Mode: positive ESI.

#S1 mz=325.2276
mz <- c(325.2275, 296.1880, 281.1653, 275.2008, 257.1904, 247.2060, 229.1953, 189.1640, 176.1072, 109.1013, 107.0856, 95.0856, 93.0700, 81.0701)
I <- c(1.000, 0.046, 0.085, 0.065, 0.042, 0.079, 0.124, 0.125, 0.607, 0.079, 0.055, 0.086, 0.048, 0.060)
Composition C21H29N2O+; not identified further. Elutes at 633 s.
Fragment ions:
- 81.0701 C6H9+
- 93.0700 C7H9+
- 95.0856 C7H11+
- 107.0856 C8H11+
- 109.1013 C8H13+
- 176.1072 C11H14NO+
- 189.1640 C14H21+
- 229.1953 C17H25+ (loss of C4H4N2O)
- 247.2060 C17H27O+ (loss of C4H2N2)
- 257.1904 C18H25O+ (loss of C3H4N2)
- 281.1653 C18H21N2O+ (loss of C3H8)
- 325.2275 C21H29N2O+ (precursor)

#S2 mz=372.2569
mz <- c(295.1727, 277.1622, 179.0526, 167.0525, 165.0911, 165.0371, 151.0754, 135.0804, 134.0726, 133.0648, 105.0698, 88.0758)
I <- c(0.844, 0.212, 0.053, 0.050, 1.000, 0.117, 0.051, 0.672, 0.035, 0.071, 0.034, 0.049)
Ion formula probably C20H38NO3S+. Elutes at 619 s.
Fragment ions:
- 133.0648 C9H9O+
- 135.0804 C9H11O+
- 151.0754 C9H11O2+
- 165.0371 C9H9OS+
- 165.0911 C10H13O2+
- 167.0525 C9H11OS+
- 179.0526 C10H11OS+
- 277.1622 C17H25OS+ (loss of C3H13NO2)
- 295.1727 C17H27O2S+ (loss of C3H11NO)

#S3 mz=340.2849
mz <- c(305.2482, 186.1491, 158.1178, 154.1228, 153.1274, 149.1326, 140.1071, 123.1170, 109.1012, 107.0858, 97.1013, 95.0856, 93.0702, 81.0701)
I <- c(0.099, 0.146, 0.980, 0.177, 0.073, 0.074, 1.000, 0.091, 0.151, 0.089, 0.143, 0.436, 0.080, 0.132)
Composition C20H38NO3+; not identified further. Elutes at 635 s.
Fragment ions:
- 81.0701 C6H9+
- 93.0702 C7H9+
- 95.0856 C7H11+
- 97.1013 C7H13+
- 107.0858 C8H11+
- 109.1012 C8H13+
- 123.1170 C9H15+
- 140.1071 C8H14NO+
- 149.1326 C11H17+
- 153.1274 C10H17O+
- 154.1228 C9H16NO+
- 158.1178 C8H16NO2+
- 186.1491 C10H20NO2+
- 305.2482 C20H33O2+ (loss of H2O + NH3)

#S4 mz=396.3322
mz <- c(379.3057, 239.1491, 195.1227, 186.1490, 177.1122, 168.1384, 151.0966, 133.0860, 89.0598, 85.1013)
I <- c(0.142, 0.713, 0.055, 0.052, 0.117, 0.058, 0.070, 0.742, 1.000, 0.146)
C20H46NO6+; most likely C20H42O6 as [M+NH4]+. No structure assigned. Likely class: Organooxygen compounds. Elutes at 625 s.
Fragment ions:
- 85.1013 C6H13+
- 89.0598 C4H9O2+
- 133.0860 C6H13O3+
- 151.0966 C6H15O4+
- 168.1384 C10H18NO+
- 177.1122 C8H17O4+
- 186.1490 C10H20NO2+
- 195.1227 C8H19O5+
- 239.1491 C10H23O6+
- 379.3057 C20H43O6+ (loss of NH3)
Chance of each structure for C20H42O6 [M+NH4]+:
- 2-[2-[2-[2-(2-decoxyethoxy)ethoxy]ethoxy]ethoxy]ethanol, CCCCCCCCCCOCCOCCOCCOCCOCCO: 0.52
- CCCCC(C)CCCCOCCOCCOCCOCCOCCO: 0.06
- CCCCCCC(C)CCOCCOCCOCCOCCOCCO: 0.05
- CC(C)CCCCCCCOCCOCCOCCOCCOCCO: 0.04
- CCCCCC(C)CCCOCCOCCOCCOCCOCCO: 0.04
- other: 0.29

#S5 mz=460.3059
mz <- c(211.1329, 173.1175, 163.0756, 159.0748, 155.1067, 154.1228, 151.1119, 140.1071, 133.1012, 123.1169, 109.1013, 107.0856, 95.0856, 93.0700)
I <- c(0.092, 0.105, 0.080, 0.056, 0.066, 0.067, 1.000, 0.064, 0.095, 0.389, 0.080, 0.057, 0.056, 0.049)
Composition C27H42NO5+; not identified further. Elutes at 621 s.
Fragment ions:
- 93.0700 C7H9+
- 95.0856 C7H11+
- 107.0856 C8H11+
- 109.1013 C8H13+
- 123.1169 C9H15+
- 133.1012 C10H13+
- 140.1071 C8H14NO+
- 151.1119 C10H15O+
- 154.1228 C9H16NO+
- 155.1067 C9H15O2+
- 163.0756 C10H11O2+
- 173.1175 C9H17O3+
- 211.1329 C12H19O3+

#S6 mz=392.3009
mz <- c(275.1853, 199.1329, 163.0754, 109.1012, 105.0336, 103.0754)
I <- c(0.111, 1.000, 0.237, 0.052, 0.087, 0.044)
Ion formula probably C20H42NO6+. Elutes at 622 s.
Fragment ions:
- 103.0754 C5H11O2+
- 105.0336 C7H5O+
- 109.1012 C8H13+
- 163.0754 C10H11O2+
- 199.1329 C11H19O3+
- 275.1853 C14H27O5+

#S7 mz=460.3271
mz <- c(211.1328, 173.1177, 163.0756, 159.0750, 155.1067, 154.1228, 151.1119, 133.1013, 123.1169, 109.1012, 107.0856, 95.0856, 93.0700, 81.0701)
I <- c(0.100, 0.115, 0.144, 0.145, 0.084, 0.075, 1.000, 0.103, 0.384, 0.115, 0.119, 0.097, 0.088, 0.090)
C24H46NO7+; most likely C24H42O7 as [M+NH4]+. No structure assigned. Elutes at 621 s.
Fragment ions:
- 81.0701 C6H9+
- 93.0700 C7H9+
- 95.0856 C7H11+
- 107.0856 C8H11+
- 109.1012 C8H13+
- 123.1169 C9H15+
- 133.1013 C10H13+
- 151.1119 C10H15O+
- 154.1228 C9H16NO+
- 155.1067 C9H15O2+
- 163.0756 C10H11O2+
- 173.1177 C9H17O3+
- 211.1328 C12H19O3+

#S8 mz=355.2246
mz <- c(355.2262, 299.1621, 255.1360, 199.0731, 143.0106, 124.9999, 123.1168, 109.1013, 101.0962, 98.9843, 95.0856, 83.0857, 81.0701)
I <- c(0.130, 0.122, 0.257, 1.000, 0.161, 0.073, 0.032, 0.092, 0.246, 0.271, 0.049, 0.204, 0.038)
C16H36O6P+; most likely C16H35O6P as [M+H]+. No structure assigned. Elutes at 626 s.
Fragment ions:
- 83.0857 C6H11+
- 95.0856 C7H11+
- 98.9843 H4O4P+
- 101.0962 C6H13O+
- 109.1013 C8H13+
- 124.9999 C2H6O4P+
- 143.0106 C2H8O5P+
- 199.0731 C6H16O5P+
- 255.1360 C10H24O5P+
- 299.1621 C12H28O6P+ (loss of C4H8)
- 355.2262 C16H36O6P+ (precursor)
Chance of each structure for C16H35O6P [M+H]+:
- CCCCOCCOP(=O)(OCCCC)OCCOCCCC (in silico): 0.22
- other: 0.78

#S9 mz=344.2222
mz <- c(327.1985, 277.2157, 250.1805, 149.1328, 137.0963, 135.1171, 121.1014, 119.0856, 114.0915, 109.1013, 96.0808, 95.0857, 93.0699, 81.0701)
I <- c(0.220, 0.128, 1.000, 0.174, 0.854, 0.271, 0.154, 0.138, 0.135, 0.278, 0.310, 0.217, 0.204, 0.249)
Ion formula probably C21H30NO3+. Elutes at 626 s.
Fragment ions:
- 81.0701 C6H9+
- 93.0699 C7H9+
- 95.0857 C7H11+
- 96.0808 C6H10N+
- 109.1013 C8H13+
- 114.0915 C6H12NO+
- 119.0856 C9H11+
- 121.1014 C9H13+
- 135.1171 C10H15+
- 137.0963 C9H13O+
- 149.1328 C11H17+
- 250.1805 C15H24NO2+ (loss of C6H6O)
- 277.2157 C18H29O2+ (loss of C3HNO)

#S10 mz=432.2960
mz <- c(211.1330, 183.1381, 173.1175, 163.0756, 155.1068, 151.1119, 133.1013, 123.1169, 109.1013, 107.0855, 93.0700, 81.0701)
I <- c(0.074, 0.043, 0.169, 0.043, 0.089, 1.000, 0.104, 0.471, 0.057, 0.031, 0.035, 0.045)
C22H42NO7+; most likely C22H38O7 as [M+NH4]+. No structure assigned. Elutes at 621 s.
Fragment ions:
- 81.0701 C6H9+
- 109.1013 C8H13+
- 123.1169 C9H15+
- 133.1013 C10H13+
- 151.1119 C10H15O+
- 155.1068 C9H15O2+
- 163.0756 C10H11O2+
- 173.1175 C9H17O3+
- 183.1381 C11H19O2+
- 211.1330 C12H19O3+

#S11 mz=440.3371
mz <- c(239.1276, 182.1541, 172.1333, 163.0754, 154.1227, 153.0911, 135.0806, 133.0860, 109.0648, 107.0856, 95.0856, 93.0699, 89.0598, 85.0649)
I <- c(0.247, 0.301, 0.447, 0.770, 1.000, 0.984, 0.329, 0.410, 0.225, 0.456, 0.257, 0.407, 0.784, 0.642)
Ion formula probably C25H46NO5+. Elutes at 628 s.
Fragment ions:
- 85.0649 C5H9O+
- 93.0699 C7H9+
- 95.0856 C7H11+
- 107.0856 C8H11+
- 109.0648 C7H9O+
- 135.0806 C9H11O+
- 153.0911 C9H13O2+
- 154.1227 C9H16NO+
- 163.0754 C10H11O2+
- 172.1333 C9H18NO2+
- 182.1541 C11H20NO+
- 239.1276 C13H19O4+

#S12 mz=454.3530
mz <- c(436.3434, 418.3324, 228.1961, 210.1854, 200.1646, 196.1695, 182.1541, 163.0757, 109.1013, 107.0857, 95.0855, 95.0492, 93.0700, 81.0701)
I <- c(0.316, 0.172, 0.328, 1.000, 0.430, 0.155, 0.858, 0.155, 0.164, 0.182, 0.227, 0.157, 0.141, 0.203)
C26H48NO5+; most likely C26H47NO5 as [M+H]+. No structure assigned. Elutes at 616 s.
Fragment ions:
- 81.0701 C6H9+
- 93.0700 C7H9+
- 95.0492 C6H7O+
- 95.0855 C7H11+
- 107.0857 C8H11+
- 109.1013 C8H13+
- 163.0757 C10H11O2+
- 182.1541 C11H20NO+
- 196.1695 C12H22NO+
- 200.1646 C11H22NO2+
- 210.1854 C13H24NO+
- 228.1961 C13H26NO2+
- 418.3324 C26H44NO3+ (loss of 2 H2O)
- 436.3434 C26H46NO4+ (loss of H2O)

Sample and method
Source given for the study: environmental samples
Mass spectrometer: Q Exactive
Study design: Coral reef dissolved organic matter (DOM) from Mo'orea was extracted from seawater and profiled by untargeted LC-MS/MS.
Material: seawater DOM (PPL extract)
Method: Q Exactive LC-MS/MS, PPL extract
Setting: coral reef, Mo'orea
Project: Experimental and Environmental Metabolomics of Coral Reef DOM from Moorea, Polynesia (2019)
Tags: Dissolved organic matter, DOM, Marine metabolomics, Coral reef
